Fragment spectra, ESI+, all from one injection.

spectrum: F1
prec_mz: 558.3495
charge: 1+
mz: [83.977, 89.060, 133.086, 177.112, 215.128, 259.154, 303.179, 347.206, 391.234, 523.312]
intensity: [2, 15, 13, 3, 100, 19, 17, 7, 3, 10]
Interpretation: Likely formula C25H48O12 ([M+NH4]+, ion C25H52NO12+). (p = 0.98). RT 344 s.
Fragment ions: 523.312 C25H47O11+ (H2O + NH3 lost); 303.179 C15H27O6+; 259.154 C13H23O5+; 215.128 C11H19O4+; 133.086 C6H13O3+; 89.060 C4H9O2+
Chance of each structure for C25H48O12 [M+NH4]+: O=C(O)CCCCCCCC(=O)OCCOCCOCCOCCOCCOCCOCCOCCO (in silico) (0.13); O=C(CCCCCCCC(=O)OCCOCCOCCOCCO)OCCOCCOCCOCCO (in silico) (0.09); something else (0.78)

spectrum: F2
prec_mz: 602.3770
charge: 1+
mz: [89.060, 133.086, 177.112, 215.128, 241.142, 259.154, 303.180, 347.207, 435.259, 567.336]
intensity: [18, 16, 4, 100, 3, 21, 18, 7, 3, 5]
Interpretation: Likely formula C27H52O13 ([M+NH4]+, ion C27H56NO13+). (p = 0.98). RT 344 s.
Fragment ions: 567.336 C27H51O12+ (H2O + NH3 lost); 303.180 C15H27O6+; 259.154 C13H23O5+; 215.128 C11H19O4+; 133.086 C6H13O3+; 89.060 C4H9O2+
Chance of each structure for C27H52O13 [M+NH4]+: O=C(O)CCCCCCCC(=O)OCCOCCOCCOCCOCCOCCOCCOCCOCCO (in silico) (0.15); O=C(CCCCCCCC(=O)OCCOCCOCCOCCOCCO)OCCOCCOCCOCCO (in silico) (0.07); something else (0.78)

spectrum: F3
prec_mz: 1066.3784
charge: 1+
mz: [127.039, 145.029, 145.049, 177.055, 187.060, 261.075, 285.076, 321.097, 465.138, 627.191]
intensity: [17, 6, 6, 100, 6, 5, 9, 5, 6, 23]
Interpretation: Unknown. RT 345 s.

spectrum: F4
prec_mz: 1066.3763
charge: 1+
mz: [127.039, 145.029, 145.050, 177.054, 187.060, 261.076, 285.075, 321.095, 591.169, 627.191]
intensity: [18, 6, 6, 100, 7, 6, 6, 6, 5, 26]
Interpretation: Unassigned. RT 346 s.

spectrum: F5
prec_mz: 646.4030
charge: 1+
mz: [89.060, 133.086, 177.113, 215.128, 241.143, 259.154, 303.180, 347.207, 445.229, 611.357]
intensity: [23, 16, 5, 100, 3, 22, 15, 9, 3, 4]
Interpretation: Likely formula C29H56O14 ([M+NH4]+, ion C29H60NO14+). (p = 0.98). RT 347 s.
Fragment ions: 347.207 C17H31O7+; 303.180 C15H27O6+; 259.154 C13H23O5+; 215.128 C11H19O4+; 177.113 C8H17O4+; 133.086 C6H13O3+; 89.060 C4H9O2+
Chance of each structure for C29H56O14 [M+NH4]+: O=C(O)CCCCCCCC(=O)OCCOCCOCCOCCOCCOCCOCCOCCOCCOCCO (in silico) (0.16); something else (0.84)

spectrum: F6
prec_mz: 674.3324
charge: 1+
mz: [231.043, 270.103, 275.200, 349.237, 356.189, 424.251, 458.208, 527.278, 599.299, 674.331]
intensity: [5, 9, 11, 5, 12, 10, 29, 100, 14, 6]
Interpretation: Unassigned. RT 347 s.

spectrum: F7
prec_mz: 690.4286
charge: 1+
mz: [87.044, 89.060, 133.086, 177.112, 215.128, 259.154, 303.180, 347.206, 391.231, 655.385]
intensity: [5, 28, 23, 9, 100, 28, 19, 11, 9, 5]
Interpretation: Likely formula C31H60O15 ([M+NH4]+, ion C31H64NO15+). (p = 0.97). RT 349 s.
Fragment ions: 347.206 C17H31O7+; 303.180 C15H27O6+; 259.154 C13H23O5+; 215.128 C11H19O4+; 177.112 C8H17O4+; 133.086 C6H13O3+; 89.060 C4H9O2+; 87.044 C4H7O2+
Chance of each structure for C31H60O15 [M+NH4]+: O=C(O)CCCCCCCC(=O)OCCOCCOCCOCCOCCOCCOCCOCCOCCOCCOCCO (in silico) (0.20); something else (0.80)

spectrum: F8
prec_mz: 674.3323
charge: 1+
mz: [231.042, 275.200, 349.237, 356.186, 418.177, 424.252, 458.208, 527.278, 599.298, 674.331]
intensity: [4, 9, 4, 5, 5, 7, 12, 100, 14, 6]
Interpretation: Not annotated. RT 349 s.

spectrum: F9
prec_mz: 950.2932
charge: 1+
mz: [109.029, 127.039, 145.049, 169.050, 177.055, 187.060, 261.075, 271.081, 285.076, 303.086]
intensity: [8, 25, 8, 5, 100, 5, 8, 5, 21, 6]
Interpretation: Unknown. RT 350 s.

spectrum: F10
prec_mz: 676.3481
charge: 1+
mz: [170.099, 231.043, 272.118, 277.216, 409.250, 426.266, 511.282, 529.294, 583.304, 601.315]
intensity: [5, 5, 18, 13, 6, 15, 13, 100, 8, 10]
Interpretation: Not annotated. RT 354 s.

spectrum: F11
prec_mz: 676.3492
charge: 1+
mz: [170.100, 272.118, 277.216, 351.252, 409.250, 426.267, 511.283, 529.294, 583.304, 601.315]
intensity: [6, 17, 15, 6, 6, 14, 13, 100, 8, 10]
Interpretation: Unassigned. RT 355 s.

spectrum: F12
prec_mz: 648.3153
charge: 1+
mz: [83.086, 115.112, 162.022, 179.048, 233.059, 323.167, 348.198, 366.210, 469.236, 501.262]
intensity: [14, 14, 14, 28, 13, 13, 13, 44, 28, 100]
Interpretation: No annotation. RT 355 s.

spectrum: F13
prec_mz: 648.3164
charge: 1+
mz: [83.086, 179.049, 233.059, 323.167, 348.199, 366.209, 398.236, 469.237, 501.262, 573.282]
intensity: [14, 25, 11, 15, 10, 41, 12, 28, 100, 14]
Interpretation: Unassigned. RT 356 s.

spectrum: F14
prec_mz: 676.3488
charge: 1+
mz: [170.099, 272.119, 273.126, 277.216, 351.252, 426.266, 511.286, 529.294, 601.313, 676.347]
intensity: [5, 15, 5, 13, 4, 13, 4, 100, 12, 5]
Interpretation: No confident match or formula. RT 358 s.

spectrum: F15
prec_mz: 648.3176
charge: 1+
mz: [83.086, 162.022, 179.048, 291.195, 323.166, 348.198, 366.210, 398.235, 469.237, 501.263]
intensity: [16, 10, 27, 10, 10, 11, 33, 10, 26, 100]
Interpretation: Unknown. RT 358 s.

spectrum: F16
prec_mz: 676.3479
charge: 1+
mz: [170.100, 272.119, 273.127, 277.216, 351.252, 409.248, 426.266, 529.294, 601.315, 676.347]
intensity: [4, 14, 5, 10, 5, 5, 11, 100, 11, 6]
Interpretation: Unassigned. RT 359 s.

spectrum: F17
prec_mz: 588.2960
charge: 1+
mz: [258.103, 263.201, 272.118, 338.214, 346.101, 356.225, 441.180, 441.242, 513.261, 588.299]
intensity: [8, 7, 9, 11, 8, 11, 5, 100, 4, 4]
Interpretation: Unknown. RT 360 s.

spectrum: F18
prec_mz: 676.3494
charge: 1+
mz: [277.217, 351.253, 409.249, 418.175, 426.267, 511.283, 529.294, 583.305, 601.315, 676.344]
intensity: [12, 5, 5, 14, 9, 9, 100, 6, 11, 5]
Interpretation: Unknown. RT 361 s.

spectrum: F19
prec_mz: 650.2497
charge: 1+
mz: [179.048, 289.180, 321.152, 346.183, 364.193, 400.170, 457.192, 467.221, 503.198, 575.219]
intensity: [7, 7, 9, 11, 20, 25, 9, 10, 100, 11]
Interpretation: Unknown. RT 364 s.

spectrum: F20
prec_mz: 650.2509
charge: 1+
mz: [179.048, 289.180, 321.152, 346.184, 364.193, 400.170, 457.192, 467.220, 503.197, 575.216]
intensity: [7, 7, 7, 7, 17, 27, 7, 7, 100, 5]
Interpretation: Not annotated. RT 365 s.

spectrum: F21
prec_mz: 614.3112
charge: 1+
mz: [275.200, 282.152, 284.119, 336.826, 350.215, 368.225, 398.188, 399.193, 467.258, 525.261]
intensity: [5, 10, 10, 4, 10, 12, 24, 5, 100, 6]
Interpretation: Unassigned. RT 365 s.

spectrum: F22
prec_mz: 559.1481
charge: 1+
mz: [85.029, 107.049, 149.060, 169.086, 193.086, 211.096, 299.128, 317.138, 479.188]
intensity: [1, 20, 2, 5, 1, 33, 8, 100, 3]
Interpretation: Likely formula C24H30O13S ([M+H]+, ion C24H31O13S+). (p = 0.97). RT 366 s.
Fragment ions: 299.128 C18H19O4+; 211.096 C11H15O4+; 169.086 C9H13O3+; 107.049 C7H7O+

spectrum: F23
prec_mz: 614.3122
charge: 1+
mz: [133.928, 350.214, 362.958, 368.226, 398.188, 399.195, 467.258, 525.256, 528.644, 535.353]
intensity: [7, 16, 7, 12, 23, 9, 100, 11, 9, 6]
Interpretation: Not annotated. RT 366 s.

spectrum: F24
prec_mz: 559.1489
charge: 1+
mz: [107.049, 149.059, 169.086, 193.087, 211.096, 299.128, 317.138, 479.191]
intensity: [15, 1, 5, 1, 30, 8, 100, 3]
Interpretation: Likely formula C24H30O13S ([M+H]+, ion C24H31O13S+). (p = 0.97). RT 367 s.
Fragment ions: 299.128 C18H19O4+; 211.096 C11H15O4+; 169.086 C9H13O3+; 107.049 C7H7O+

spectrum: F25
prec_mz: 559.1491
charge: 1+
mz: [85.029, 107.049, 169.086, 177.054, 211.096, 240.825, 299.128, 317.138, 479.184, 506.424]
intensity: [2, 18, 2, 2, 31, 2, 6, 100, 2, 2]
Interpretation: Likely formula C24H30O13S ([M+H]+, ion C24H31O13S+). (p = 0.97). RT 368 s.
Fragment ions: 317.138 C18H21O5+; 299.128 C18H19O4+; 211.096 C11H15O4+; 107.049 C7H7O+

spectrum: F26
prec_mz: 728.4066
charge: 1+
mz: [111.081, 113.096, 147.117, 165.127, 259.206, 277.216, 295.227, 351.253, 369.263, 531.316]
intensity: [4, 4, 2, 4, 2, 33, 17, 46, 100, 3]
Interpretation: No confident match or formula. RT 369 s.

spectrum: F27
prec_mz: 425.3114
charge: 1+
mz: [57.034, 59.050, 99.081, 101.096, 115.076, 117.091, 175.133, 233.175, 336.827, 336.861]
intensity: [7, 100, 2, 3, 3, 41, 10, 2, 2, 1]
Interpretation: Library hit: PPG (7); C21H44O8; [M+H]+; O(CC(C)OCC(C)OCC(C)OCC(C)OCC(C)O)C(C)COC(C)CO. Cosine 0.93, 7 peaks. RT 372 s.
Fragment ions: 233.175 C12H25O4+ (C9H20O4 lost); 175.133 C9H19O3+; 117.091 C6H13O2+; 115.076 C6H11O2+; 99.081 C6H11O+; 59.050 C3H7O+; 57.034 C3H5O+

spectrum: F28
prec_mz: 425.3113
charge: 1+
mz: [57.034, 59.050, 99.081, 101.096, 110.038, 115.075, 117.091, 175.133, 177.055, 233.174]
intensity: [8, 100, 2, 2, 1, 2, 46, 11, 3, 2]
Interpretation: [M+H]+, C21H44O8, CC(O)COC(C)COC(C)COC(C)COC(C)COC(C)COC(C)CO, PPG (7) [level 2]. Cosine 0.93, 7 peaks. RT 373 s.
Fragment ions: 175.133 C9H19O3+; 117.091 C6H13O2+; 115.075 C6H11O2+; 99.081 C6H11O+; 59.050 C3H7O+; 57.034 C3H5O+

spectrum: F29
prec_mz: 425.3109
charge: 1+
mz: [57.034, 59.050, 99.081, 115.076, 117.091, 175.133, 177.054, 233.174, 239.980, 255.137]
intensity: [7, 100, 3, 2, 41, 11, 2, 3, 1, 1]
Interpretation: Putatively PPG (7) (C21H44O8, [M+H]+): CC(O)COC(C)COC(C)COC(C)COC(C)COC(C)COC(C)CO. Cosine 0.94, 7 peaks. RT 373 s.
Fragment ions: 233.174 C12H25O4+ (C9H20O4 lost); 175.133 C9H19O3+; 117.091 C6H13O2+; 115.076 C6H11O2+; 99.081 C6H11O+; 59.050 C3H7O+; 57.034 C3H5O+

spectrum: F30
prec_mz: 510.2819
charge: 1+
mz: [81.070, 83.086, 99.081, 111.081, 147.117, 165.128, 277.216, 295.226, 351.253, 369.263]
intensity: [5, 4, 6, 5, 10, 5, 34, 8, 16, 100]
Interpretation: Best formula C23H44NO9P as [M+H]+; not identified further. RT 375 s.
Fragment ions: 369.263 C21H37O5+ (C2H8NO4P lost); 351.253 C21H35O4+ (C2H10NO5P lost); 295.226 C18H31O3+; 277.216 C18H29O2+; 165.128 C11H17O+; 147.117 C11H15+; 111.081 C7H11O+; 99.081 C6H11O+; 83.086 C6H11+; 81.070 C6H9+

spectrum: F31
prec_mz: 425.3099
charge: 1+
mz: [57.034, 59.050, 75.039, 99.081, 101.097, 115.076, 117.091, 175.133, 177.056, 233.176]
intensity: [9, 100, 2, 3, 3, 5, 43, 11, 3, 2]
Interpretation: C21H44O8, seen as [M+H]+. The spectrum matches PPG (7), O(CC(C)OCC(C)OCC(C)OCC(C)O)C(C)COC(C)COC(C)CO (MSI level 2). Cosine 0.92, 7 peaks. RT 375 s.
Fragment ions: 233.176 C12H25O4+ (C9H20O4 lost); 175.133 C9H19O3+; 117.091 C6H13O2+; 115.076 C6H11O2+; 99.081 C6H11O+; 59.050 C3H7O+; 57.034 C3H5O+

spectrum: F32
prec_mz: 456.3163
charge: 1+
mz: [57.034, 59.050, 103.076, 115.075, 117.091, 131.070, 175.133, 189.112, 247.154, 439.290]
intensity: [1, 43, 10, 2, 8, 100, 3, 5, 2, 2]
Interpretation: Likely formula C21H42O9 ([M+NH4]+, ion C21H46NO9+). (p = 0.99). RT 376 s.
Fragment ions: 189.112 C9H17O4+; 131.070 C6H11O3+; 117.091 C6H13O2+; 103.076 C5H11O2+; 59.050 C3H7O+
Chance of each structure for C21H42O9 [M+NH4]+: CC(O)COC(C)COC(C)COC(C)COC(C)COC(C)COC(C)C(=O)O (in silico) (0.15); CC(O)COC(C)COC(C)COC(C)COC(C)COC(C)COCCC(=O)O (0.05); something else (0.80)

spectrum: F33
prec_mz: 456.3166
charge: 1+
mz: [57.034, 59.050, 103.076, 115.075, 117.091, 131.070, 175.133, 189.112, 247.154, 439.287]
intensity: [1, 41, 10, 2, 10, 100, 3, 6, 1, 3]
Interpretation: Likely formula C21H42O9 ([M+NH4]+, ion C21H46NO9+). (p = 0.99). RT 377 s.
Fragment ions: 189.112 C9H17O4+; 131.070 C6H11O3+; 117.091 C6H13O2+; 103.076 C5H11O2+; 59.050 C3H7O+
Chance of each structure for C21H42O9 [M+NH4]+: CC(O)COC(C)COC(C)COC(C)COC(C)COC(C)COC(C)C(=O)O (in silico) (0.15); CC(O)COC(C)COC(C)COC(C)COC(C)COC(C)COCCC(=O)O (0.05); something else (0.80)

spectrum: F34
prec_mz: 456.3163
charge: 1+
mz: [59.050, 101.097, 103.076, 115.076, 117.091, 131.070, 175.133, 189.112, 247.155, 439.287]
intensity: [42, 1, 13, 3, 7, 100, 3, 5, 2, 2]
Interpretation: Likely formula C21H42O9 ([M+NH4]+, ion C21H46NO9+). (p = 0.99). RT 379 s.
Fragment ions: 189.112 C9H17O4+; 131.070 C6H11O3+; 117.091 C6H13O2+; 103.076 C5H11O2+; 59.050 C3H7O+
Chance of each structure for C21H42O9 [M+NH4]+: CC(O)COC(C)COC(C)COC(C)COC(C)COC(C)COC(C)C(=O)O (in silico) (0.15); CC(O)COC(C)COC(C)COC(C)COC(C)COC(C)COCCC(=O)O (0.05); something else (0.80)

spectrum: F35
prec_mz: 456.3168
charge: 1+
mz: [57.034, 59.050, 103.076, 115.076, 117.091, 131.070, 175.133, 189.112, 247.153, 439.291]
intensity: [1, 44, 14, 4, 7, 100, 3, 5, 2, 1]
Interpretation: Likely formula C21H42O9 ([M+NH4]+, ion C21H46NO9+). (p = 0.99). RT 380 s.
Fragment ions: 189.112 C9H17O4+; 131.070 C6H11O3+; 117.091 C6H13O2+; 103.076 C5H11O2+; 59.050 C3H7O+
Chance of each structure for C21H42O9 [M+NH4]+: CC(O)COC(C)COC(C)COC(C)COC(C)COC(C)COC(C)C(=O)O (in silico) (0.15); CC(O)COC(C)COC(C)COC(C)COC(C)COC(C)COCCC(=O)O (0.05); something else (0.80)

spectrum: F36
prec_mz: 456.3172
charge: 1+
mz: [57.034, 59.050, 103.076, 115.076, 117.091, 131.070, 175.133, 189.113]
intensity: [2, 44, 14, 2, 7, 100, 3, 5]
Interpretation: Likely formula C21H42O9 ([M+NH4]+, ion C21H46NO9+). Class: Organooxygen compounds. (p = 0.99). RT 381 s.
Fragment ions: 189.113 C9H17O4+; 131.070 C6H11O3+; 117.091 C6H13O2+; 103.076 C5H11O2+; 59.050 C3H7O+
Chance of each structure for C21H42O9 [M+NH4]+: CC(O)COC(C)COC(C)COC(C)COC(C)COC(C)COC(C)C(=O)O (in silico) (0.15); CC(O)COC(C)COC(C)COC(C)COC(C)COC(C)COCCC(=O)O (0.05); something else (0.80)

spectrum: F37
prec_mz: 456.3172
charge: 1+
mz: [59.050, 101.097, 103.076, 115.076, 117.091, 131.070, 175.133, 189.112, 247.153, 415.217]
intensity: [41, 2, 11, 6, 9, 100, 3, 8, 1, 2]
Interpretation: Likely formula C21H42O9 ([M+NH4]+, ion C21H46NO9+). (p = 0.99). RT 382 s.
Fragment ions: 189.112 C9H17O4+; 131.070 C6H11O3+; 117.091 C6H13O2+; 115.076 C6H11O2+; 103.076 C5H11O2+; 59.050 C3H7O+
Chance of each structure for C21H42O9 [M+NH4]+: CC(O)COC(C)COC(C)COC(C)COC(C)COC(C)COC(C)C(=O)O (in silico) (0.15); CC(O)COC(C)COC(C)COC(C)COC(C)COC(C)COCCC(=O)O (0.05); something else (0.80)

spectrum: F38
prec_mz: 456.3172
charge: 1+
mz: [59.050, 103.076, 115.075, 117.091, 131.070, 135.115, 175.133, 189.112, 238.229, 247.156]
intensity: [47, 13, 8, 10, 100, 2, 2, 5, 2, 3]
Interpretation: Likely formula C21H42O9 ([M+NH4]+, ion C21H46NO9+). (p = 0.99). RT 383 s.
Fragment ions: 189.112 C9H17O4+; 131.070 C6H11O3+; 117.091 C6H13O2+; 115.075 C6H11O2+; 103.076 C5H11O2+; 59.050 C3H7O+
Chance of each structure for C21H42O9 [M+NH4]+: CC(O)COC(C)COC(C)COC(C)COC(C)COC(C)COC(C)C(=O)O (in silico) (0.15); CC(O)COC(C)COC(C)COC(C)COC(C)COC(C)COCCC(=O)O (0.05); something else (0.80)

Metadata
Organism or sample type: Chamaedorea metallica
Mass spectrometer: Orbitrap Fusion
Run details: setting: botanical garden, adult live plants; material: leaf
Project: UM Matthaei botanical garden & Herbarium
